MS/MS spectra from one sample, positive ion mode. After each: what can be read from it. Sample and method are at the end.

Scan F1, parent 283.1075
89.060 <8>; 185.071 <20> <C11H9N2O+ (loss of C5H6O2)>; 211.086 <37> <C13H11N2O+ (loss of C3H4O2)>; 235.086 <8> <C15H11N2O+ (loss of CH4O2)>; 238.106 <9>; 239.081 <20> <C14H11N2O2+ (loss of C2H4O)>; 247.086 <12> <C16H11N2O+ (loss of 2 H2O)>; 265.097 <17> <C16H13N2O2+ (loss of H2O)>; 266.100 <12>; 283.107 <100> <C16H15N2O3+ precursor>
Result: Ion C16H15N2O3+, likely [M+H]+ of C16H14N2O3; structure open. Confidence 0.92. Retention time: 7.9 min.

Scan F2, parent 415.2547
70.066 <54> <C4H8N+>; 72.081 <52> <C4H10N+>; 86.097 <100> <C5H12N+>; 116.071 <22> <C5H10NO2+>; 159.113 <15> <C7H15N2O2+>; 173.128 <24> <C8H17N2O2+>; 185.165 <20> <C10H21N2O+>; 201.123 <14> <C9H17N2O3+>; 215.139 <45> <C10H19N2O3+>; 229.155 <16> <C11H21N2O3+>
Result: Ion C19H35N4O6+, likely [M+H]+ of C19H34N4O6; structure open. Confidence 0.98. Retention time: 7.9 min.

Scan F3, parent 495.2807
70.066 <10> <C4H8N+>; 72.081 <8> <C4H10N+>; 74.061 <5> <C3H8NO+>; 86.097 <100> <C5H12N+>; 120.081 <20> <C8H10N+>; 136.076 <10> <C8H10NO+>; 173.129 <41> <C8H17N2O2+>; 201.123 <27> <C9H17N2O3+>; 295.165 <19> <C15H23N2O4+>; 314.207 <5> <C15H28N3O4+>
Result: Ion C24H39N4O7+, likely [M+H]+ of C24H38N4O7; structure open. Likely class: Polypeptides. Confidence 0.97. Retention time: 8.1 min.
Possible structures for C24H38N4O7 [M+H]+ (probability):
  CCC(C)C(NC(=O)C(N)CO)C(=O)NC(C(=O)NC(Cc1ccc(O)cc1)C(=O)O)C(C)CC (in silico), p=0.06
  CCC(C)C(NC(=O)C(N)CO)C(=O)NC(CC(C)C)C(=O)NC(Cc1ccc(O)cc1)C(=O)O (in silico), p=0.04
  not listed, p=0.90

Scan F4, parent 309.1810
81.034 <19> <C5H5O+>; 86.097 <38> <C5H12N+>; 105.070 <27> <C8H9+>; 120.058 <43> <C8H8O+•>; 123.117 <21> <C9H15+>; 136.076 <100> <C8H10NO+>; 146.118 <25> <C7H16NO2+>; 147.055 <42> <C8H7N2O+>; 235.144 <19> <C13H19N2O2+ (loss of C3H6O2)>; 309.181 <94> <C16H25N2O4+ precursor>
Result: Ion C16H25N2O4+, likely [M+H]+ of C16H24N2O4; structure open. Likely class: Carboxylic acids and derivatives. Confidence 0.84. Retention time: 8.1 min.

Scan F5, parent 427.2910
70.066 <44> <C4H8N+>; 72.081 <22> <C4H10N+>; 86.097 <100> <C5H12N+>; 116.071 <25> <C5H10NO2+>; 173.128 <18> <C8H17N2O2+>; 185.165 <8> <C10H21N2O+>; 201.123 <10> <C9H17N2O3+>; 213.160 <6> <C11H21N2O2+>; 229.155 <39> <C11H21N2O3+>; 296.197 <8> <C15H26N3O3+>
Result: Ion C21H39N4O5+, likely [M+H]+ of C21H38N4O5; structure open. Confidence 0.93. Retention time: 8.1 min.

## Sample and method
Mass spectrometer: Q Exactive
Run type: medium control
Medium: MYM
Extract: methanol
Data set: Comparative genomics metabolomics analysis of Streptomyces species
